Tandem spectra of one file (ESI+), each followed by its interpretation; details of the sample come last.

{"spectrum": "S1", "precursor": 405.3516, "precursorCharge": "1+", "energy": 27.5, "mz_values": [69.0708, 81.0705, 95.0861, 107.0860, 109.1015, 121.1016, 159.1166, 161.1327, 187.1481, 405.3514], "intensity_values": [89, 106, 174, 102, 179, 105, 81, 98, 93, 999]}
Ion formula C30H45+; adduct and structure open.
Ranked candidates for C30H48O2 [M+H-2H2O]+: 0.11 Ganodermadiol, CC(=CCCC(C)C1CCC2(C)C3=CCC4C(C)(CCC(O)C4(C)C)C3=CCC12C)CO; 0.89 something else
Peak assignments: 69.0708: C5H9+; 81.0705: C6H9+; 95.0861: C7H11+; 107.0860: C8H11+; 109.1015: C8H13+; 121.1016: C9H13+; 159.1166: C12H15+; 161.1327: C12H17+; 187.1481: C14H19+; 405.3514: precursor

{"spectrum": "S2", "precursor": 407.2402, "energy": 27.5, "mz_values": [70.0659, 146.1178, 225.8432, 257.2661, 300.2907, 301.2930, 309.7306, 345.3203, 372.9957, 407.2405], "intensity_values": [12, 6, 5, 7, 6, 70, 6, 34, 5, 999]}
Not annotated.

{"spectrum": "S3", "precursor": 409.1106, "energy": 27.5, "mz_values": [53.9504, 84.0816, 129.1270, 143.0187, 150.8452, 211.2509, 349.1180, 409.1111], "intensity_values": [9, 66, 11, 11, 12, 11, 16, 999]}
Unknown.

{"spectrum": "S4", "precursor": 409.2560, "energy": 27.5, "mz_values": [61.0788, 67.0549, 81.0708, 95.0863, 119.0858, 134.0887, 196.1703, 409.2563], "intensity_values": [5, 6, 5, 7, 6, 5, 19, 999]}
Not annotated.

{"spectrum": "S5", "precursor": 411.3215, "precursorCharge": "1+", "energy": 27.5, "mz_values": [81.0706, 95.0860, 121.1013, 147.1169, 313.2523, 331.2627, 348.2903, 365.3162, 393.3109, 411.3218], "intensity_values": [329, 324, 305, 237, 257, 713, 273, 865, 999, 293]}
Likely formula C23H42N2O4 ([M+H]+, ion C23H43N2O4+).
Peak assignments: 81.0706: C6H9+; 95.0860: C7H11+; 121.1013: C9H13+; 147.1169: C11H15+; 313.2523: C22H33O+ loss of CH10N2O3; 331.2627: C22H35O2+ loss of CH8N2O2; 348.2903: C22H38NO2+ loss of CH5NO2; 365.3162: C22H41N2O2+ loss of CH2O2; 393.3109: C23H41N2O3+ loss of H2O; 411.3218: precursor

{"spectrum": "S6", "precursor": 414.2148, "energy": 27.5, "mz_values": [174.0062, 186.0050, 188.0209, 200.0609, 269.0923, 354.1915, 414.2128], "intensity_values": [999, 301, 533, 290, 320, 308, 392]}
Unassigned.

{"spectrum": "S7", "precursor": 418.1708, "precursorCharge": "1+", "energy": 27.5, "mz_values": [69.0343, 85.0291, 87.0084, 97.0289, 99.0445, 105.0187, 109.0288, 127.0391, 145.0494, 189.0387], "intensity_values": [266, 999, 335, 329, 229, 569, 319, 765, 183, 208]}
Likely formula C18H24O10 ([M+NH4]+, ion C18H28NO10+).
Peak assignments: 69.0343: C4H5O+; 85.0291: C4H5O2+; 87.0084: C3H3O3+; 97.0289: C5H5O2+; 99.0445: C5H7O2+; 105.0187: C3H5O4+; 109.0288: C6H5O2+; 127.0391: C6H7O3+; 145.0494: C6H9O4+; 189.0387: C7H9O6+

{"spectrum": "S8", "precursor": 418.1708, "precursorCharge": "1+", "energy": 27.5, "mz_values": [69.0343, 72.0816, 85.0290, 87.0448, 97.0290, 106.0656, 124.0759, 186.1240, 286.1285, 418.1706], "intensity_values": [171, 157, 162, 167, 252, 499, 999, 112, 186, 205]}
Likely formula C18H27NO10 ([M+H]+, ion C18H28NO10+).
Peak assignments: 69.0343: C4H5O+; 72.0816: C4H10N+; 85.0290: C4H5O2+; 87.0448: C4H7O2+; 97.0290: C5H5O2+; 106.0656: C7H8N+; 124.0759: C7H10NO+; 286.1285: C13H20NO6+; 418.1706: precursor

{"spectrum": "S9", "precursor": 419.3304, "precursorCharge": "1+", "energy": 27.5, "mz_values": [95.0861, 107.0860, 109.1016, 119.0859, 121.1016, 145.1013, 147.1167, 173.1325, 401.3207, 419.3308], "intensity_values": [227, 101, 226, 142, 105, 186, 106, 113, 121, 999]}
Tentative composition C30H43O+.
Peak assignments: 95.0861: C7H11+; 107.0860: C8H11+; 109.1016: C8H13+; 119.0859: C9H11+; 121.1016: C9H13+; 145.1013: C11H13+; 147.1167: C11H15+; 173.1325: C13H17+; 401.3207: C30H41+ loss of H2O; 419.3308: precursor

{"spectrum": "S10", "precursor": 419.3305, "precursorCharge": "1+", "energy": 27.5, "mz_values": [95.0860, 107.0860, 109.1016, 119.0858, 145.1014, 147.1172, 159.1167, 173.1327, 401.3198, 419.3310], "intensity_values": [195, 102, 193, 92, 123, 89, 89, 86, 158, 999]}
Tentative composition C30H43O+.
Peak assignments: 95.0860: C7H11+; 107.0860: C8H11+; 109.1016: C8H13+; 119.0858: C9H11+; 145.1014: C11H13+; 147.1172: C11H15+; 159.1167: C12H15+; 173.1327: C13H17+; 401.3198: C30H41+ loss of H2O; 419.3310: precursor

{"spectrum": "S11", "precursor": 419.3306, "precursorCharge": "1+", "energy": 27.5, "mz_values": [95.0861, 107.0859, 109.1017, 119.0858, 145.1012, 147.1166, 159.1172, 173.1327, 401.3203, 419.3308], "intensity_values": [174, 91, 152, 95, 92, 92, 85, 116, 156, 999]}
Tentative composition C30H43O+.
Peak assignments: 95.0861: C7H11+; 107.0859: C8H11+; 109.1017: C8H13+; 119.0858: C9H11+; 145.1012: C11H13+; 147.1166: C11H15+; 159.1172: C12H15+; 173.1327: C13H17+; 401.3203: C30H41+ loss of H2O; 419.3308: precursor

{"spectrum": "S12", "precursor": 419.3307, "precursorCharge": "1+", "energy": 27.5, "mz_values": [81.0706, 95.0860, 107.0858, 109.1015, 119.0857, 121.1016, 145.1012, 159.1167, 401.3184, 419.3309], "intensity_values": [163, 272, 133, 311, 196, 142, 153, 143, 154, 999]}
Ion formula C30H43O+; adduct and structure open.
Peak assignments: 81.0706: C6H9+; 95.0860: C7H11+; 107.0858: C8H11+; 109.1015: C8H13+; 119.0857: C9H11+; 121.1016: C9H13+; 145.1012: C11H13+; 159.1167: C12H15+; 419.3309: precursor

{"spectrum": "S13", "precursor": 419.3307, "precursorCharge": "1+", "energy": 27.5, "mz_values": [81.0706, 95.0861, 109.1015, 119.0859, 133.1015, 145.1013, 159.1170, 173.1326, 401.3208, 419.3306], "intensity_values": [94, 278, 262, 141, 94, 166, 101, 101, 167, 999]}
Tentative composition C30H43O+.
Peak assignments: 81.0706: C6H9+; 95.0861: C7H11+; 109.1015: C8H13+; 119.0859: C9H11+; 133.1015: C10H13+; 145.1013: C11H13+; 159.1170: C12H15+; 173.1326: C13H17+; 401.3208: C30H41+ loss of H2O; 419.3306: precursor

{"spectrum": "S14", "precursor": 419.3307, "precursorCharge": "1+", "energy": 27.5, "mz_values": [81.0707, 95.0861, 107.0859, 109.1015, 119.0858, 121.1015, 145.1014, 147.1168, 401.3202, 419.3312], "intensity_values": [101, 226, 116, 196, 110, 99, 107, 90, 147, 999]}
Tentative composition C30H43O+.
Peak assignments: 81.0707: C6H9+; 95.0861: C7H11+; 107.0859: C8H11+; 109.1015: C8H13+; 119.0858: C9H11+; 121.1015: C9H13+; 145.1014: C11H13+; 147.1168: C11H15+; 401.3202: C30H41+ loss of H2O; 419.3312: precursor

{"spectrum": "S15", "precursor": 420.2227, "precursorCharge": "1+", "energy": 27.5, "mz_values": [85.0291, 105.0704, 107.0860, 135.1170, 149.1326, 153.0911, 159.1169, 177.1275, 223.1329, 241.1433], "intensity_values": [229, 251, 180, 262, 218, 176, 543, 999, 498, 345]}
Likely formula C19H30O9 ([M+NH4]+, ion C19H34NO9+).
Peak assignments: 85.0291: C4H5O2+; 105.0704: C8H9+; 107.0860: C8H11+; 135.1170: C10H15+; 149.1326: C11H17+; 153.0911: C9H13O2+; 159.1169: C12H15+; 177.1275: C12H17O+; 223.1329: C13H19O3+; 241.1433: C13H21O4+

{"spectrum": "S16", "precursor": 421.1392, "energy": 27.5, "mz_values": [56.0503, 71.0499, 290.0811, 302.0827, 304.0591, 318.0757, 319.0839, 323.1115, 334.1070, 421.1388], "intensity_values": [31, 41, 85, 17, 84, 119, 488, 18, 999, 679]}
No annotation.

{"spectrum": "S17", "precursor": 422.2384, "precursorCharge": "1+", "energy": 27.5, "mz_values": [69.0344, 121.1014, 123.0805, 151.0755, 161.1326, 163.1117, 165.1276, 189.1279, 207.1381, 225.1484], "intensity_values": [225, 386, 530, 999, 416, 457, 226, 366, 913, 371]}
Likely formula C19H32O9 ([M+NH4]+, ion C19H36NO9+).
Peak assignments: 69.0344: C4H5O+; 121.1014: C9H13+; 123.0805: C8H11O+; 151.0755: C9H11O2+; 161.1326: C12H17+; 163.1117: C11H15O+; 165.1276: C11H17O+; 189.1279: C13H17O+; 207.1381: C13H19O2+; 225.1484: C13H21O3+

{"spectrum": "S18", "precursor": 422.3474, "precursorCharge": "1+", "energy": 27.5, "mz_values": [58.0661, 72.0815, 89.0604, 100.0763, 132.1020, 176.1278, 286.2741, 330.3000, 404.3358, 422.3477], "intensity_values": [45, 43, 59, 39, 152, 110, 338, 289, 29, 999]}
Ion formula C22H48NO6+; adduct and structure open.
Ranked candidates for C22H48NO6 [M]+: 0.16 CCCCCCCCCCCC[N+](CCOCCO)(CC(O)CO)CC(O)CO (in silico); 0.84 something else
Peak assignments: 58.0661: C3H8N+; 72.0815: C4H10N+; 100.0763: C5H10NO+; 132.1020: C6H14NO2+; 176.1278: C8H18NO3+; 286.2741: C17H36NO2+; 330.3000: C19H40NO3+ loss of C3H8O3; 422.3477: precursor

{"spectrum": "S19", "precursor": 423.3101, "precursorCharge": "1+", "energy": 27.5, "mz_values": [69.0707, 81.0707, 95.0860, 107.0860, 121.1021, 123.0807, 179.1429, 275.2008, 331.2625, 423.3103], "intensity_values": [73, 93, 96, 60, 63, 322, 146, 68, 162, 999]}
Likely formula C25H42O5 ([M+H]+, ion C25H43O5+).
Ranked candidates for C25H42O5 [M+H]+: 0.16 CCCCCc1oc(C=CCCCCCCCCC(=O)OCC(O)CO)c(C)c1C (in silico); 0.84 something else
Peak assignments: 69.0707: C5H9+; 81.0707: C6H9+; 95.0860: C7H11+; 107.0860: C8H11+; 121.1021: C9H13+; 123.0807: C8H11O+; 179.1429: C12H19O+; 275.2008: C18H27O2+; 331.2625: C22H35O2+ loss of C3H8O3; 423.3103: precursor

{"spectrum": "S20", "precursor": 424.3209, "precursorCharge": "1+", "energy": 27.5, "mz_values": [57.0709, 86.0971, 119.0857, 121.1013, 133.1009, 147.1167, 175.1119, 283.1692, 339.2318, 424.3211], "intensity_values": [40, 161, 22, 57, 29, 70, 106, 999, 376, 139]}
Ion formula C28H42NO2+; adduct and structure open.
Peak assignments: 57.0709: C4H9+; 86.0971: C5H12N+; 121.1013: C9H13+; 147.1167: C11H15+; 175.1119: C12H15O+; 283.1692: C19H23O2+; 339.2318: C23H31O2+ loss of C5H11N; 424.3211: precursor

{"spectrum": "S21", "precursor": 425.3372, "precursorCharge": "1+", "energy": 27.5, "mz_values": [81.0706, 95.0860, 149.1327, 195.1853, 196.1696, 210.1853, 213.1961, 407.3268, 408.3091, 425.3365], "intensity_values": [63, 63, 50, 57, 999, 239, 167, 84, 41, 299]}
Likely formula C24H44N2O4 ([M+H]+, ion C24H45N2O4+).
Peak assignments: 81.0706: C6H9+; 95.0860: C7H11+; 149.1327: C11H17+; 195.1853: C12H23N2+; 196.1696: C12H22NO+; 210.1853: C13H24NO+; 213.1961: C12H25N2O+; 407.3268: C24H43N2O3+ loss of H2O; 425.3365: precursor

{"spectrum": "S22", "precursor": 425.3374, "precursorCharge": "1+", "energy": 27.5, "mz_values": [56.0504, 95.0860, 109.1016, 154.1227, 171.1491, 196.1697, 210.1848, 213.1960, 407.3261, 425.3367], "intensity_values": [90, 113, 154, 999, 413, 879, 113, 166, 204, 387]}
Likely formula C24H44N2O4 ([M+H]+, ion C24H45N2O4+).
Peak assignments: 56.0504: C3H6N+; 95.0860: C7H11+; 109.1016: C8H13+; 154.1227: C9H16NO+; 171.1491: C9H19N2O+; 196.1697: C12H22NO+; 210.1848: C13H24NO+; 213.1960: C12H25N2O+; 407.3261: C24H43N2O3+ loss of H2O; 425.3367: precursor

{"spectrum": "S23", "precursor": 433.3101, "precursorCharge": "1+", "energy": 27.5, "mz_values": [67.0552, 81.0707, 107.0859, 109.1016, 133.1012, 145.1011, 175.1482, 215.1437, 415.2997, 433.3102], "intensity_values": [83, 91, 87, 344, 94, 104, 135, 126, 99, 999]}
Ion formula C30H41O2+; adduct and structure open.
Peak assignments: 67.0552: C5H7+; 81.0707: C6H9+; 107.0859: C8H11+; 109.1016: C8H13+; 133.1012: C10H13+; 145.1011: C11H13+; 175.1482: C13H19+; 215.1437: C15H19O+; 415.2997: C30H39O+ loss of H2O; 433.3102: precursor

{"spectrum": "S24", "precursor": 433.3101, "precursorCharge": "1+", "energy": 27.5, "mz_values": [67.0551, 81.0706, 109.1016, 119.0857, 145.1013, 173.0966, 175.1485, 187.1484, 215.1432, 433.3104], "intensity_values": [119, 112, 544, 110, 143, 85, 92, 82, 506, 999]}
Ion formula C30H41O2+; adduct and structure open.
Peak assignments: 67.0551: C5H7+; 81.0706: C6H9+; 109.1016: C8H13+; 119.0857: C9H11+; 145.1013: C11H13+; 173.0966: C12H13O+; 175.1485: C13H19+; 187.1484: C14H19+; 215.1432: C15H19O+; 433.3104: precursor

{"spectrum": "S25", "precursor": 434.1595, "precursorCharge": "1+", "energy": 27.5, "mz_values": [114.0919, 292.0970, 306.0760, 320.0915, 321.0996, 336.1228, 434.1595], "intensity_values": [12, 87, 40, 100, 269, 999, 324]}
Ion formula C25H24NO6+; adduct and structure open.
Ranked candidates for C25H23NO6 [M+H]+: 0.15 COc1ccc2c(c1)c(C=C1Oc3c(ccc(OC(=O)C4CCCO4)c3C)C1=O)cn2C; 0.11 COc1ccc2c(c1)c(C=C1Oc3cc(OC(=O)C4CCCO4)cc(C)c3C1=O)cn2C; 0.04 CCn1cc(C=C2Oc3cc(OC(=O)C4CCCO4)ccc3C2=O)c2cc(OC)ccc21; 0.70 something else
Peak assignments: 292.0970: C18H14NO3+; 306.0760: C18H12NO4+; 320.0915: C19H14NO4+; 321.0996: C19H15NO4+•; 336.1228: C20H18NO4+ loss of C5H6O2; 434.1595: precursor

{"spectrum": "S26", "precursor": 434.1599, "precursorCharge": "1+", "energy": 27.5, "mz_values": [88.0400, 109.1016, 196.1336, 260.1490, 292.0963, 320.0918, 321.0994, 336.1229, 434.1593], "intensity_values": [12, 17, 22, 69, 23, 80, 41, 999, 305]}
Ion formula C25H24NO6+; adduct and structure open.
Ranked candidates for C25H23NO6 [M+H]+: 0.15 COc1ccc2c(c1)c(C=C1Oc3c(ccc(OC(=O)C4CCCO4)c3C)C1=O)cn2C; 0.11 COc1ccc2c(c1)c(C=C1Oc3cc(OC(=O)C4CCCO4)cc(C)c3C1=O)cn2C; 0.04 CCn1cc(C=C2Oc3cc(OC(=O)C4CCCO4)ccc3C2=O)c2cc(OC)ccc21; 0.70 something else
Peak assignments: 320.0918: C19H14NO4+; 336.1229: C20H18NO4+ loss of C5H6O2; 434.1593: precursor

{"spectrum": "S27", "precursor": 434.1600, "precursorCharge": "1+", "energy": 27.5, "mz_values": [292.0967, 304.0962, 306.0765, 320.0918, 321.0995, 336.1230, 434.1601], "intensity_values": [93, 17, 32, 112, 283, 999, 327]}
Ion formula C25H24NO6+; adduct and structure open.
Ranked candidates for C25H23NO6 [M+H]+: 0.15 COc1ccc2c(c1)c(C=C1Oc3c(ccc(OC(=O)C4CCCO4)c3C)C1=O)cn2C; 0.11 COc1ccc2c(c1)c(C=C1Oc3cc(OC(=O)C4CCCO4)cc(C)c3C1=O)cn2C; 0.04 CCn1cc(C=C2Oc3cc(OC(=O)C4CCCO4)ccc3C2=O)c2cc(OC)ccc21; 0.70 something else
Peak assignments: 292.0967: C18H14NO3+; 320.0918: C19H14NO4+; 321.0995: C19H15NO4+•; 336.1230: C20H18NO4+ loss of C5H6O2; 434.1601: precursor

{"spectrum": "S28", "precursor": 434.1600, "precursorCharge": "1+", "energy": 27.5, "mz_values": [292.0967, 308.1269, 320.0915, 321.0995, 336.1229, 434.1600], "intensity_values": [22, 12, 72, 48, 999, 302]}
Ion formula C25H24NO6+; adduct and structure open.
Ranked candidates for C25H23NO6 [M+H]+: 0.15 COc1ccc2c(c1)c(C=C1Oc3c(ccc(OC(=O)C4CCCO4)c3C)C1=O)cn2C; 0.11 COc1ccc2c(c1)c(C=C1Oc3cc(OC(=O)C4CCCO4)cc(C)c3C1=O)cn2C; 0.04 CCn1cc(C=C2Oc3cc(OC(=O)C4CCCO4)ccc3C2=O)c2cc(OC)ccc21; 0.70 something else
Peak assignments: 320.0915: C19H14NO4+; 336.1229: C20H18NO4+ loss of C5H6O2; 434.1600: precursor

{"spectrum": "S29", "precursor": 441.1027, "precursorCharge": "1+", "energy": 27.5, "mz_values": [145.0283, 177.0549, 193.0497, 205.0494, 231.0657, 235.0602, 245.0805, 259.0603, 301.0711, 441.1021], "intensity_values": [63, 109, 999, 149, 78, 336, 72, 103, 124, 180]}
Tentative composition C19H21O12+.
Peak assignments: 145.0283: C9H5O2+; 177.0549: C10H9O3+; 193.0497: C10H9O4+; 205.0494: C11H9O4+; 231.0657: C13H11O4+; 235.0602: C12H11O5+; 245.0805: C14H13O4+; 259.0603: C14H11O5+; 301.0711: C16H13O6+; 441.1021: precursor

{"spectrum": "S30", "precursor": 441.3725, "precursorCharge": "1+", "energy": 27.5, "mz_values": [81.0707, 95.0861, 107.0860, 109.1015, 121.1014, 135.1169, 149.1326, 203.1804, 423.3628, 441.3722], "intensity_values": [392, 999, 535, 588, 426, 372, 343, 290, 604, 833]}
Likely formula C30H48O2 ([M+H]+, ion C30H49O2+). Class: Prenol lipids.
Ranked candidates: 0.29 Soyaspongenol C, CC1(C)C=CC2(C)CCC3(C)C(=CCC4C5(C)CCC(O)C(C)(CO)C5CCC43C)C2C1 as [M+H]+; 0.08 soyasapogenol B, CC1(C)CC(O)C2(C)CCC3(C)C(=CCC4C5(C)CCC(O)C(C)(CO)C5CCC43C)C2C1 as [M+H-H2O]+; 0.03 CC1C(=O)CCC2C1(C)CCC1C2(C)CCC2(C)C3CC(C)(CO)CCC3(CO)CCC12C as [M+H-H2O]+; 0.60 something else
Peak assignments: 81.0707: C6H9+; 95.0861: C7H11+; 107.0860: C8H11+; 109.1015: C8H13+; 121.1014: C9H13+; 135.1169: C10H15+; 149.1326: C11H17+; 203.1804: C15H23+; 423.3628: C30H47O+ loss of H2O; 441.3722: precursor

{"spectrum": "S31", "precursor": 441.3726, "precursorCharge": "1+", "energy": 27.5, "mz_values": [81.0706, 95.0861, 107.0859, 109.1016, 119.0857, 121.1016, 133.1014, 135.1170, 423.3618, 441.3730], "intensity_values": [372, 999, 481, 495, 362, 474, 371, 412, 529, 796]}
Ion formula C30H49O2+; adduct and structure open.
Peak assignments: 81.0706: C6H9+; 95.0861: C7H11+; 107.0859: C8H11+; 109.1016: C8H13+; 119.0857: C9H11+; 121.1016: C9H13+; 133.1014: C10H13+; 135.1170: C10H15+; 423.3618: C30H47O+ loss of H2O; 441.3730: precursor

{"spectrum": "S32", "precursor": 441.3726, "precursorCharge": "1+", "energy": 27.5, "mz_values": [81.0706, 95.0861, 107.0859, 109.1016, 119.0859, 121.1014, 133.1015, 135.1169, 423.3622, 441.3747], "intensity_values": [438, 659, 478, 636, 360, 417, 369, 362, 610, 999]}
Likely formula C30H48O2 ([M+H]+, ion C30H49O2+).
Ranked candidates: 0.28 Soyaspongenol C, CC1(C)C=CC2(C)CCC3(C)C(=CCC4C5(C)CCC(O)C(C)(CO)C5CCC43C)C2C1 as [M+H]+; 0.08 soyasapogenol B, CC1(C)CC(O)C2(C)CCC3(C)C(=CCC4C5(C)CCC(O)C(C)(CO)C5CCC43C)C2C1 as [M+H-H2O]+; 0.03 CC1C(=O)CCC2C1(C)CCC1C2(C)CCC2(C)C3CC(C)(CO)CCC3(CO)CCC12C as [M+H-H2O]+; 0.61 something else
Peak assignments: 81.0706: C6H9+; 95.0861: C7H11+; 107.0859: C8H11+; 109.1016: C8H13+; 119.0859: C9H11+; 121.1014: C9H13+; 133.1015: C10H13+; 135.1169: C10H15+; 423.3622: C30H47O+ loss of H2O; 441.3747: precursor

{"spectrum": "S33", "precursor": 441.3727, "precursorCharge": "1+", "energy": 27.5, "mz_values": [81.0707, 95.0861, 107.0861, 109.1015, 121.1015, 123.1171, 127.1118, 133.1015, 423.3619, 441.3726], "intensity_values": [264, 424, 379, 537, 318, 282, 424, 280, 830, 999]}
Likely formula C30H48O2 ([M+H]+, ion C30H49O2+). Class: Prenol lipids.
Ranked candidates: 0.28 Soyaspongenol C, CC1(C)C=CC2(C)CCC3(C)C(=CCC4C5(C)CCC(O)C(C)(CO)C5CCC43C)C2C1 as [M+H]+; 0.08 soyasapogenol B, CC1(C)CC(O)C2(C)CCC3(C)C(=CCC4C5(C)CCC(O)C(C)(CO)C5CCC43C)C2C1 as [M+H-H2O]+; 0.03 CC1C(=O)CCC2C1(C)CCC1C2(C)CCC2(C)C3CC(C)(CO)CCC3(CO)CCC12C as [M+H-H2O]+; 0.61 something else
Peak assignments: 81.0707: C6H9+; 95.0861: C7H11+; 107.0861: C8H11+; 109.1015: C8H13+; 121.1015: C9H13+; 123.1171: C9H15+; 127.1118: C8H15O+; 133.1015: C10H13+; 423.3619: C30H47O+ loss of H2O; 441.3726: precursor

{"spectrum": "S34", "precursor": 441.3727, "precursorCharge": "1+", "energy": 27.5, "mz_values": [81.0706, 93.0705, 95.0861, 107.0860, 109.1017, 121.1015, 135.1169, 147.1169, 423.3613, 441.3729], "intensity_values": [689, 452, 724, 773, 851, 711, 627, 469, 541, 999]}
Ion formula C30H49O2+; adduct and structure open.
Ranked candidates for C30H48O2 [M+H]+: 0.08 allobetulone, CC1(C)CCC23CCC4(C)C(CCC5C6(C)CCC(=O)C(C)(C)C6CCC54C)C2C1OC3; 0.04 Betulinaldehyde, C=C(C)C1CCC2(C=O)CCC3(C)C(CCC4C5(C)CCC(O)C(C)(C)C5CCC43C)C12; 0.04 CC1(C)CCC23CCC4(C)C(CCC5C6(C)C(=O)CCC(C)(C)C6CCC54C)C2C1OC3; 0.03 C=C(C=O)C1CCC2(C)CCC3(C)C(CCC4C5(C)CCC(O)C(C)(C)C5CCC43C)C12; 0.81 something else
Peak assignments: 81.0706: C6H9+; 93.0705: C7H9+; 95.0861: C7H11+; 107.0860: C8H11+; 109.1017: C8H13+; 121.1015: C9H13+; 135.1169: C10H15+; 147.1169: C11H15+; 423.3613: C30H47O+ loss of H2O; 441.3729: precursor

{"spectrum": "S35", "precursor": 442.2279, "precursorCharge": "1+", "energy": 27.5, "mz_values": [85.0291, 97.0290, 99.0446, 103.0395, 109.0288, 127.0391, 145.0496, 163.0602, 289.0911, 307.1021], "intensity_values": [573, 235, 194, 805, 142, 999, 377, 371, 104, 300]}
Likely formula C18H32O11 ([M+NH4]+, ion C18H36NO11+).
Peak assignments: 85.0291: C4H5O2+; 97.0290: C5H5O2+; 99.0446: C5H7O2+; 103.0395: C4H7O3+; 109.0288: C6H5O2+; 127.0391: C6H7O3+; 145.0496: C6H9O4+; 163.0602: C6H11O5+

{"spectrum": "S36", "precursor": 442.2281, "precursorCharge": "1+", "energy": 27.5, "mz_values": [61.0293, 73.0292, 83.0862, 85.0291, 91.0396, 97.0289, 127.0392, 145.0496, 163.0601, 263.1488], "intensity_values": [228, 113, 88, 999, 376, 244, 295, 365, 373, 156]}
Likely formula C18H32O11 ([M+NH4]+, ion C18H36NO11+).
Peak assignments: 61.0293: C2H5O2+; 73.0292: C3H5O2+; 83.0862: C6H11+; 85.0291: C4H5O2+; 91.0396: C3H7O3+; 97.0289: C5H5O2+; 127.0392: C6H7O3+; 145.0496: C6H9O4+; 163.0601: C6H11O5+; 263.1488: C12H23O6+

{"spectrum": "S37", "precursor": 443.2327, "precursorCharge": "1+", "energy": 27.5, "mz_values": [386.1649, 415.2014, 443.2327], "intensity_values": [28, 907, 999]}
Ion formula C28H31N2O3+; adduct and structure open.
Peak assignments: 415.2014: C26H27N2O3+ loss of C2H4; 443.2327: precursor

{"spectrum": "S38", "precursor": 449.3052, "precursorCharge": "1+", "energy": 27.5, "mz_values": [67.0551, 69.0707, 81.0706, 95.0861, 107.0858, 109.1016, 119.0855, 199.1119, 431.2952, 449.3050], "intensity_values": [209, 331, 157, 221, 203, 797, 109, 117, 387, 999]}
Ion formula C30H41O3+; adduct and structure open.
Peak assignments: 67.0551: C5H7+; 69.0707: C5H9+; 81.0706: C6H9+; 95.0861: C7H11+; 107.0858: C8H11+; 109.1016: C8H13+; 119.0855: C9H11+; 199.1119: C14H15O+; 431.2952: C30H39O2+ loss of H2O; 449.3050: precursor

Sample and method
Species named by the depositors: Astragalus membranaceus
Mass spectrometer: Q Exactive
Title: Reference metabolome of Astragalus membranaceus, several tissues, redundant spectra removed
